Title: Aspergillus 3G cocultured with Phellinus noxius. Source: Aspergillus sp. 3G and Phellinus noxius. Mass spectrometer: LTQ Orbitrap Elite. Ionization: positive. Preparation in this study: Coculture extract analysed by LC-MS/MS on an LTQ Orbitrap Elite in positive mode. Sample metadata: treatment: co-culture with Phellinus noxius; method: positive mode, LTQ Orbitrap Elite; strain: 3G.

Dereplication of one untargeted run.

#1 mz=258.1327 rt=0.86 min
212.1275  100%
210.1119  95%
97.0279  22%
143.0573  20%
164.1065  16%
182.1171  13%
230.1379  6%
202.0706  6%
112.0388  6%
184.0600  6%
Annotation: The ion is C12H20NO5+.
Peaks: 230.1379 = C11H20NO4+ loss of CO; 212.1275 = C11H18NO3+ loss of CH2O2; 210.1119 = C11H16NO3+ loss of CH4O2; 202.0706 = C8H12NO5+ loss of C4H8; 184.0600 = C8H10NO4+ loss of C4H10O; 182.1171 = C10H16NO2+ loss of C2H4O3; 164.1065 = C10H14NO+ loss of C2H6O4; 112.0388 = C5H6NO2+; 97.0279 = C5H5O2+

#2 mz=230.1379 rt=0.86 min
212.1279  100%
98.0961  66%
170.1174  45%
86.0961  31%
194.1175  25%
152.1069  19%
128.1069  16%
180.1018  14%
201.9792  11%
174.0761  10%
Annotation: The ion is C11H20NO4+.
Peaks: 212.1279 = C11H18NO3+ loss of H2O; 194.1175 = C11H16NO2+ loss of 2 H2O; 180.1018 = C10H14NO2+ loss of CH6O2; 174.0761 = C7H12NO4+ loss of C4H8; 170.1174 = C9H16NO2+ loss of C2H4O2; 152.1069 = C9H14NO+ loss of C2H6O3; 128.1069 = C7H14NO+; 98.0961 = C6H12N+; 86.0961 = C5H12N+

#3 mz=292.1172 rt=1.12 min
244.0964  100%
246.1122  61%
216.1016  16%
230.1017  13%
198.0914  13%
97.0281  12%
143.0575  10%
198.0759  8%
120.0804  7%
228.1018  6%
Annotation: Best ion formula, uncertain: C15H18NO5+.
Peaks: 246.1122 = C14H16NO3+ loss of CH2O2; 244.0964 = C14H14NO3+ loss of CH4O2; 228.1018 = C14H14NO2+ loss of CH2O2 + H2O; 216.1016 = C13H14NO2+ loss of C2H4O3; 198.0914 = C13H12NO+ loss of C2H6O4; 198.0759 = C9H12NO4+ loss of C6H6O; 120.0804 = C8H10N+; 97.0281 = C5H5O2+

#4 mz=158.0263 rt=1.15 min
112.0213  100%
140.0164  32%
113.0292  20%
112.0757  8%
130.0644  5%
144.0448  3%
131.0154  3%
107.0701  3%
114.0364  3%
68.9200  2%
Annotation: Ion C6H8NO2S+, likely [M+H]+ of C6H7NO2S; structure open.
Peaks: 140.0164 = C6H6NOS+ loss of H2O; 112.0213 = C5H6NS+ loss of CH2O2

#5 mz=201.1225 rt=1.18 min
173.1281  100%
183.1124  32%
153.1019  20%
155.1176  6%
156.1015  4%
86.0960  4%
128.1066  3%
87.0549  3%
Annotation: Ion C9H17N2O3+, likely [M+H]+ of C9H16N2O3; structure open.
Chance of each structure for C9H16N2O3 [M+H]+: 0.06 Cyclo-(Ile-Ser), CCC(C)C1NC(=O)C(CO)NC1=O; 0.06 CC(C)CC1N=C(O)C(CO)N=C1O; 0.88 something else
Peaks: 183.1124 = C9H15N2O2+ loss of H2O; 173.1281 = C8H17N2O2+ loss of CO; 156.1015 = C8H14NO2+ loss of CH3NO; 155.1176 = C8H15N2O+ loss of CH2O2; 153.1019 = C8H13N2O+ loss of CH4O2

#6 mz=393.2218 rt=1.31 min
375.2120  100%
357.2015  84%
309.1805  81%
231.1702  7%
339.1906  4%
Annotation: Ion C17H33N2O8+, likely [M+H]+ of C17H32N2O8; structure open.
Peaks: 375.2120 = C17H31N2O7+ loss of H2O; 357.2015 = C17H29N2O6+ loss of 2 H2O; 309.1805 = C16H25N2O4+ loss of CH8O4; 231.1702 = C11H23N2O3+

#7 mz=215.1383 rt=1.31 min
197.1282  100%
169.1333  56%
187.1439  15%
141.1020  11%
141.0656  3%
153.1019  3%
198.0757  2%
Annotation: Ion C10H19N2O3+, likely [M+H]+ of C10H18N2O3; structure open.
Chance of each structure for C10H18N2O3 [M+H]+: 0.12 Dethiobiotin, CC1NC(=O)NC1CCCCCC(=O)O; 0.88 something else
Peaks: 197.1282 = C10H17N2O2+ loss of H2O; 187.1439 = C9H19N2O2+ loss of CO; 169.1333 = C9H17N2O+ loss of CH2O2; 141.1020 = C7H13N2O+ loss of C3H6O2

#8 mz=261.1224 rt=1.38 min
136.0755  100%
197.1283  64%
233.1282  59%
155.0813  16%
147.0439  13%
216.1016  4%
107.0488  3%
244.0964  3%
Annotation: Ion C14H17N2O3+, likely [M+H]+ of C14H16N2O3; structure open.
Chance of each structure for C14H16N2O3 [M+H]+: 0.16 cyclo(tyrosyl-prolyl), O=C1NC(Cc2ccc(O)cc2)C(=O)N2CCCC12; 0.84 something else
Peaks: 233.1282 = C13H17N2O2+ loss of CO; 155.0813 = C7H11N2O2+; 147.0439 = C9H7O2+; 136.0755 = C8H10NO+

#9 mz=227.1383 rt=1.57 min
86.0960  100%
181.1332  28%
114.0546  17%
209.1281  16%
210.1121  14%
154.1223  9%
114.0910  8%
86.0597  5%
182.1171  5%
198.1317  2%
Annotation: Ion C11H19N2O3+, likely [M+H]+ of C11H18N2O3; structure open. Class: Carboxylic acids and derivatives.
Chance of each structure for C11H18N2O3 [M+H]+: 0.07 CC(C)CC1NC(=O)C2C(O)CCN2C1=O; 0.06 cyclo(L-Leu-L-4-Hyp), CC(C)CC1NC(=O)C2CC(O)CN2C1=O; 0.04 CC(C)CC1N=C(O)C2CCC(O)N2C1=O; 0.83 something else
Peaks: 210.1121 = C11H16NO3+ loss of NH3; 209.1281 = C11H17N2O2+ loss of H2O; 182.1171 = C10H16NO2+ loss of CH3NO; 181.1332 = C10H17N2O+ loss of CH2O2; 154.1223 = C9H16NO+ loss of C2H3NO2; 114.0910 = C6H12NO+; 114.0546 = C5H8NO2+; 86.0960 = C5H12N+; 86.0597 = C4H8NO+

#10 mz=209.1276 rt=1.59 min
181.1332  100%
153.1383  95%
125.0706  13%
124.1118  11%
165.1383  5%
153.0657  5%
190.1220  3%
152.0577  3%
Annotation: The ion is C11H17N2O2+.
Peaks: 181.1332 = C10H17N2O+ loss of CO; 165.1383 = C10H17N2+ loss of CO2; 153.1383 = C9H17N2+ loss of C2O2; 153.0657 = C7H9N2O2+ loss of C4H8; 125.0706 = C6H9N2O+ loss of C5H8O; 124.1118 = C8H14N+ loss of C3H3NO2

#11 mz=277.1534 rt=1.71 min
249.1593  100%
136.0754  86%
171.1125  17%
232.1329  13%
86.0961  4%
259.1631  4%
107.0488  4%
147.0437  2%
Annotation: Tentative: Cyclo(Tyr-Leu) (C15H20N2O3, [M+H]+), C(C(C)C)C1NC(=O)C(Cc2ccc(O)cc2)NC1=O, or a close isomer.
Peaks: 249.1593 = C14H21N2O2+ loss of CO; 232.1329 = C14H18NO2+ loss of CH3NO; 171.1125 = C8H15N2O2+; 136.0754 = C8H10NO+; 107.0488 = C7H7O+; 86.0961 = C5H12N+

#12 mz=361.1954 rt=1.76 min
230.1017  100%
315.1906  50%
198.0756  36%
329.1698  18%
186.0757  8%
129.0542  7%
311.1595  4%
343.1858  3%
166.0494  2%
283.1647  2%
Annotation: Ion C16H29N2O7+, likely [M+H]+ of C16H28N2O7; structure open.
Peaks: 329.1698 = C15H25N2O6+ loss of CH4O; 315.1906 = C15H27N2O5+ loss of CH2O2; 311.1595 = C15H23N2O5+ loss of CH6O2; 230.1017 = C10H16NO5+; 198.0756 = C9H12NO4+; 186.0757 = C8H12NO4+; 129.0542 = C6H9O3+

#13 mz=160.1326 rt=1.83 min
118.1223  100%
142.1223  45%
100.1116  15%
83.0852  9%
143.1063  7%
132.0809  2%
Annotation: The ion is C8H18NO2+.
Peaks: 143.1063 = C8H15O2+ loss of NH3; 142.1223 = C8H16NO+ loss of H2O; 118.1223 = C6H16NO+ loss of C2H2O; 100.1116 = C6H14N+ loss of C2H4O2; 83.0852 = C6H11+ loss of C2H7NO2

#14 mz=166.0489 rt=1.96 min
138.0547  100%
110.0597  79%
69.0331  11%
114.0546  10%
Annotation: The ion is C8H8NO3+.
Chance of each structure for C8H7NO3 [M+H]+: 0.17 5-Pyridoxolactone, Cc1ncc2c(c1O)COC2=O; 0.05 4-Pyridoxolactone, Cc1ncc2c(c1O)C(=O)OC2; 0.78 something else
Peaks: 138.0547 = C7H8NO2+ loss of CO; 110.0597 = C6H8NO+ loss of C2O2; 69.0331 = C4H5O+ loss of C4H3NO2

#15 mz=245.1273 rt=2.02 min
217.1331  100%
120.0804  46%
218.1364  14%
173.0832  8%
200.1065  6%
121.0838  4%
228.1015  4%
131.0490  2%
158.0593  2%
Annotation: The ion is C14H17N2O2+.
Peaks: 217.1331 = C13H17N2O+ loss of CO; 200.1065 = C13H14NO+ loss of CH3NO; 120.0804 = C8H10N+

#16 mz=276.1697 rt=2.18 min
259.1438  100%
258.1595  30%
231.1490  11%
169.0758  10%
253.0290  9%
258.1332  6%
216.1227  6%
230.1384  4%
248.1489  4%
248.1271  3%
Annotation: The ion is C15H22N3O2+.
Peaks: 259.1438 = C15H19N2O2+ loss of NH3; 258.1595 = C15H20N3O+ loss of H2O; 231.1490 = C14H19N2O+ loss of CH3NO

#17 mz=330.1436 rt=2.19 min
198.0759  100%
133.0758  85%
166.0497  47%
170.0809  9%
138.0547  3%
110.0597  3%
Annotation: Ion C17H20N3O4+, likely [M+H]+ of C17H19N3O4; structure open.
Peaks: 198.0759 = C9H12NO4+; 170.0809 = C8H12NO3+; 166.0497 = C8H8NO3+; 133.0758 = C8H9N2+

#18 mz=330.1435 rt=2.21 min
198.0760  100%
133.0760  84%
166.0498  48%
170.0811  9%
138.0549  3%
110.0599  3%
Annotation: Ion C17H20N3O4+, likely [M+H]+ of C17H19N3O4; structure open.
Peaks: 198.0760 = C9H12NO4+; 170.0811 = C8H12NO3+; 166.0498 = C8H8NO3+; 133.0760 = C8H9N2+

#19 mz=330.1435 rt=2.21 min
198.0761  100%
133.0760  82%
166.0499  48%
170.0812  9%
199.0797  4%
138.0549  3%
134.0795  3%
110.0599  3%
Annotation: Ion C17H20N3O4+, likely [M+H]+ of C17H19N3O4; structure open.
Peaks: 198.0761 = C9H12NO4+; 170.0812 = C8H12NO3+; 166.0499 = C8H8NO3+; 133.0760 = C8H9N2+

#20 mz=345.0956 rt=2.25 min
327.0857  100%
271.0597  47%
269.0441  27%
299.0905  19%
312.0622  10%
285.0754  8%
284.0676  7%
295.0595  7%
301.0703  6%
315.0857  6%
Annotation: The ion is C18H17O7+. Class: Benzopyrans.
Peaks: 327.0857 = C18H15O6+ loss of H2O; 315.0857 = C17H15O6+ loss of CH2O; 301.0703 = C16H13O6+ loss of C2H4O; 299.0905 = C17H15O5+ loss of CH2O2; 295.0595 = C17H11O5+ loss of CH6O2; 285.0754 = C16H13O5+ loss of C2H4O2; 271.0597 = C15H11O5+ loss of C3H6O2; 269.0441 = C15H9O5+ loss of C3H8O2

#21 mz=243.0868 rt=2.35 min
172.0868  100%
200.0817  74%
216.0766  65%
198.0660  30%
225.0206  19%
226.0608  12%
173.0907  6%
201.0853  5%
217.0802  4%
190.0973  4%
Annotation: Putatively lumichrome (C12H10N4O2, [M+H]+): Cc1cc2nc3[nH]c(=O)[nH]c(=O)c3nc2cc1C.
Peaks: 216.0766 = C11H10N3O2+ loss of HCN; 200.0817 = C11H10N3O+ loss of HNCO; 198.0660 = C11H8N3O+ loss of CH3NO; 172.0868 = C10H10N3+ loss of C2HNO2

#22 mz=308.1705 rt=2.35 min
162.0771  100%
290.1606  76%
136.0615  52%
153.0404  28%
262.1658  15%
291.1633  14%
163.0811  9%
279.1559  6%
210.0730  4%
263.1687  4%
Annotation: Best formula C14H21N5O3 as [M+H]+; not identified further.
Peaks: 290.1606 = C14H20N5O2+ loss of H2O; 262.1658 = C13H20N5O+ loss of CH2O2; 162.0771 = C7H8N5+; 153.0404 = C5H5N4O2+; 136.0615 = C5H6N5+

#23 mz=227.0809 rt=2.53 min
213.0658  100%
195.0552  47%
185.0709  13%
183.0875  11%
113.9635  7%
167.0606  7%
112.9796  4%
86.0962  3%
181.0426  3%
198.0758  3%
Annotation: Ion C13H11N2O2+, likely [M+H]+ of C13H10N2O2; structure open.
Chance of each structure for C13H10N2O2 [M+H]+: 0.30 methyl 9H-pyrido[3,4-b]indole-3-carboxylate, COC(=O)c1cc2c(cn1)[nH]c1ccccc12; 0.10 COC(=O)c1[nH]ccc2c3ccccc3nc1-2; 0.60 something else
Peaks: 213.0658 = C12H9N2O2+ loss of CH2; 195.0552 = C12H7N2O+ loss of CH4O; 185.0709 = C11H9N2O+ loss of C2H2O; 167.0606 = C11H7N2+ loss of C2H4O2

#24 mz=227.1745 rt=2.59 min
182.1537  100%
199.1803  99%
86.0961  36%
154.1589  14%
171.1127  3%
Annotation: Ion C12H23N2O2+, likely [M+H]+ of C12H22N2O2; structure open.
Chance of each structure for C12H22N2O2 [M+H]+: 0.28 Cyclo(L-leucyl-leucyl), CC(C)CC1NC(=O)C(CC(C)C)NC1=O; 0.14 Cyclo-(Leu-Ile), CCC(C)C1N=C(O)C(CC(C)C)N=C1O; 0.07 cyclo(L-isoleucyl-isoleucyl), CCC(C)C1NC(=O)C(C(C)CC)NC1=O; 0.51 something else
Peaks: 199.1803 = C11H23N2O+ loss of CO; 182.1537 = C11H20NO+ loss of CH3NO; 154.1589 = C10H20N+ loss of C2H3NO2; 86.0961 = C5H12N+

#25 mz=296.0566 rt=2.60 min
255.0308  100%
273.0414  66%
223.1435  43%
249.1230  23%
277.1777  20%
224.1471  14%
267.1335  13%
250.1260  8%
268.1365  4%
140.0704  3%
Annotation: Unknown.

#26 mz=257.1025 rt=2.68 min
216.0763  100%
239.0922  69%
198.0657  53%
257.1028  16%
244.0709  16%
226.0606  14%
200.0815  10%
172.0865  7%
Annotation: The ion is C13H13N4O2+.
Peaks: 257.1028 = C13H13N4O2+ precursor; 239.0922 = C13H11N4O+ loss of H2O; 226.0606 = C12H8N3O2+ loss of CH5N; 216.0763 = C11H10N3O2+ loss of C2H3N; 200.0815 = C11H10N3O+ loss of C2H3NO; 198.0657 = C11H8N3O+ loss of C2H5NO; 172.0865 = C10H10N3+ loss of C3H3NO2

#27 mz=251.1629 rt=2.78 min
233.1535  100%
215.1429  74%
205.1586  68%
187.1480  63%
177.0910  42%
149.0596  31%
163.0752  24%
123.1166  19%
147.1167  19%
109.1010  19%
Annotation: Ion C15H23O3+, likely [M+H]+ of C15H22O3; structure open.
Peaks: 233.1535 = C15H21O2+ loss of H2O; 215.1429 = C15H19O+ loss of 2 H2O; 205.1586 = C14H21O+ loss of CH2O2; 187.1480 = C14H19+ loss of CH2O2 + H2O; 177.0910 = C11H13O2+ loss of C4H10O; 163.0752 = C10H11O2+ loss of C5H12O; 149.0596 = C9H9O2+; 147.1167 = C11H15+; 123.1166 = C9H15+; 109.1010 = C8H13+

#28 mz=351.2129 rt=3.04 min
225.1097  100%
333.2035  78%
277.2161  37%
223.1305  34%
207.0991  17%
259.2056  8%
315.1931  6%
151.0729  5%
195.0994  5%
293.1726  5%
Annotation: Ion C18H32NaO5+, likely [M+Na]+ of C18H32O5; structure open.
Peaks: 333.2035 = C18H30NaO4+ loss of H2O; 293.1726 = C15H26NaO4+ loss of C3H6O; 277.2161 = C18H29O2+ loss of H3NaO3; 259.2056 = C18H27O+ loss of H5NaO4; 225.1097 = C10H18NaO4+; 223.1305 = C11H20NaO3+; 207.0991 = C10H16NaO3+; 195.0994 = C9H16NaO3+; 151.0729 = C7H12NaO2+

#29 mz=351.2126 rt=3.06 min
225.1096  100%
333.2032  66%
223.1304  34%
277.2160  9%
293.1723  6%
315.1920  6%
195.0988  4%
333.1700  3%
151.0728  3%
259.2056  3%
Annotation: Ion C18H32NaO5+, likely [M+Na]+ of C18H32O5; structure open.
Peaks: 333.2032 = C18H30NaO4+ loss of H2O; 293.1723 = C15H26NaO4+ loss of C3H6O; 277.2160 = C18H29O2+ loss of H3NaO3; 225.1096 = C10H18NaO4+; 223.1304 = C11H20NaO3+; 195.0988 = C9H16NaO3+

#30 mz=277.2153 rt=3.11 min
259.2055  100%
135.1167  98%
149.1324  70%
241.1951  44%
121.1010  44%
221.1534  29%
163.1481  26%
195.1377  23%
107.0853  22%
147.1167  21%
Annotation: The ion is C18H29O2+.
Peaks: 259.2055 = C18H27O+ loss of H2O; 241.1951 = C18H25+ loss of 2 H2O; 221.1534 = C14H21O2+ loss of C4H8; 195.1377 = C12H19O2+ loss of C6H10; 163.1481 = C12H19+; 149.1324 = C11H17+; 147.1167 = C11H15+; 135.1167 = C10H15+; 121.1010 = C9H13+; 107.0853 = C8H11+

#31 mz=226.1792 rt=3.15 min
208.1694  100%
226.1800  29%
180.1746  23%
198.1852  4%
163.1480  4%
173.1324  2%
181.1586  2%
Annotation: Ion C13H24NO2+, likely [M+H]+ of C13H23NO2; structure open.
Peaks: 226.1800 = C13H24NO2+ precursor; 208.1694 = C13H22NO+ loss of H2O; 198.1852 = C12H24NO+ loss of CO; 180.1746 = C12H22N+ loss of CH2O2

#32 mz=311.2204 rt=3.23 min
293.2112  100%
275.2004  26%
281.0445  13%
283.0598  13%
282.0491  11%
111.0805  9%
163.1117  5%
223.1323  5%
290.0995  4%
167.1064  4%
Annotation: The ion is C18H31O4+.
Peaks: 293.2112 = C18H29O3+ loss of H2O; 275.2004 = C18H27O2+ loss of 2 H2O; 223.1323 = C13H19O3+ loss of C5H12O; 167.1064 = C10H15O2+; 163.1117 = C11H15O+; 111.0805 = C7H11O+

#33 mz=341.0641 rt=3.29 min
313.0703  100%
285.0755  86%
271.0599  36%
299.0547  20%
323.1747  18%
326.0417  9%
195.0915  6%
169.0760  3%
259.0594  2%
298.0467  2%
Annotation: Ion C18H13O7+, likely [M+H]+ of C18H12O7; structure open.
Chance of each structure for C18H12O7 [M+H]+: 0.10 O=C1C=C(O)Cc2c1c(O)c1c(O)c3c(cc1c2O)OC1OC=CC31; 0.07 COc1ccc(O)c2c(=O)c3c(O)cc4c(c3oc12)C1C=COC1O4; 0.04 COc1cc2c(c3oc4c(O)ccc(O)c4c(=O)c13)C1C=COC1O2; 0.79 something else
Peaks: 313.0703 = C17H13O6+ loss of CO; 299.0547 = C16H11O6+ loss of C2H2O; 285.0755 = C16H13O5+ loss of C2O2; 271.0599 = C15H11O5+ loss of C3H2O2

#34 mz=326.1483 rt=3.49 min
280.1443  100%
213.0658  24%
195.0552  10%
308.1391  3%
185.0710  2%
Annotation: Ion C18H20N3O3+, likely [M+H]+ of C18H19N3O3; structure open.
Chance of each structure for C18H19N3O3 [M+H]+: 0.05 CCC(C)C(NC(=O)c1cc2c(cn1)[nH]c1ccccc12)C(=O)O; 0.04 CC(C)CC(NC(=O)c1nccc2c1[nH]c1ccccc12)C(=O)O (in silico); 0.03 CC(C)CC(NC(=O)c1cc2c(cn1)[nH]c1ccccc12)C(=O)O; 0.88 something else
Peaks: 280.1443 = C17H18N3O+ loss of CH2O2; 213.0658 = C12H9N2O2+; 195.0552 = C12H7N2O+

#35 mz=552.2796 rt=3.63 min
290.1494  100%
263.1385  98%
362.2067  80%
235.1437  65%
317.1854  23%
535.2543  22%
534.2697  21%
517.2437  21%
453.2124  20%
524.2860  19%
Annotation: Ion C29H38N5O6+, likely [M+H]+ of C29H37N5O6; structure open.
Peaks: 535.2543 = C29H35N4O6+ loss of NH3; 534.2697 = C29H36N5O5+ loss of H2O; 524.2860 = C28H38N5O5+ loss of CO; 517.2437 = C29H33N4O5+ loss of H2O + NH3; 453.2124 = C24H29N4O5+ loss of C5H9NO; 362.2067 = C19H28N3O4+; 317.1854 = C18H25N2O3+; 290.1494 = C15H20N3O3+; 263.1385 = C14H19N2O3+; 235.1437 = C13H19N2O2+

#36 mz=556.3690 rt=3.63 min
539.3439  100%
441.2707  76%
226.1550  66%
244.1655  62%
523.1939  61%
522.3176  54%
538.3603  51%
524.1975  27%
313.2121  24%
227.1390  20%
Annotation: Ion C27H50N5O7+, likely [M+H]+ of C27H49N5O7; structure open.
Chance of each structure for C27H49N5O7 [M+H]+: 0.40 CCCCCCCCCC(O)CC(=O)NC(CC(N)=O)C(=O)NC(CCC(N)=O)C(=O)NC(C=O)CC(C)C; 0.10 CC(C)CC(C=O)NC(=O)C(CCC(N)=O)NC(=O)C(CC(N)=O)NC(=O)CCCCCCCCCCCO; 0.05 CCCCCCCCCCC(O)C(=O)NC(CC(N)=O)C(=O)NC(CCC(N)=O)C(=O)NC(C=O)CC(C)C; 0.45 something else
Peaks: 539.3439 = C27H47N4O7+ loss of NH3; 538.3603 = C27H48N5O6+ loss of H2O; 441.2707 = C21H37N4O6+; 313.2121 = C16H29N2O4+; 244.1655 = C11H22N3O3+; 227.1390 = C11H19N2O3+; 226.1550 = C11H20N3O2+

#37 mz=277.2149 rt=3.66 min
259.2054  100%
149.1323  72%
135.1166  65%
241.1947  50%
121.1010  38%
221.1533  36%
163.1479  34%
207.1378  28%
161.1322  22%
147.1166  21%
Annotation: The ion is C18H29O2+. Possibly formed in the source.
Peaks: 259.2054 = C18H27O+ loss of H2O; 241.1947 = C18H25+ loss of 2 H2O; 221.1533 = C14H21O2+ loss of C4H8; 207.1378 = C13H19O2+ loss of C5H10; 163.1479 = C12H19+; 161.1322 = C12H17+; 149.1323 = C11H17+; 147.1166 = C11H15+; 135.1166 = C10H15+; 121.1010 = C9H13+

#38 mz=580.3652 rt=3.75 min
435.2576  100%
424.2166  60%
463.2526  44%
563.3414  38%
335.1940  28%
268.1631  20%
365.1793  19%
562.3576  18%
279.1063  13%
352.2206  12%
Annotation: Ion C27H51N5NaO7+, likely [M+Na]+ of C27H51N5O7; structure open.
Chance of each structure for C27H51N5O7 [M+Na]+: 0.49 CCCCCCCCCC(O)CC(=O)NC(CC(N)=O)C(=O)NC(CCC(N)=O)C(=O)NC(CO)CC(C)C; 0.08 Penicimutalide C/D, CCCCCCCCCC(O)CC(=O)NC(CC(N)=O)C(=O)NC(CCC(N)=O)C(=O)NC(CC(C)C)OC; 0.43 something else
Peaks: 563.3414 = C27H48N4NaO7+ loss of NH3; 562.3576 = C27H49N5NaO6+ loss of H2O; 463.2526 = C21H36N4NaO6+; 435.2576 = C20H36N4NaO5+; 424.2166 = C17H31N5NaO6+; 365.1793 = C15H26N4NaO5+; 352.2206 = C16H31N3NaO4+; 335.1940 = C16H28N2NaO4+; 279.1063 = C10H16N4NaO4+; 268.1631 = C11H23N3NaO3+
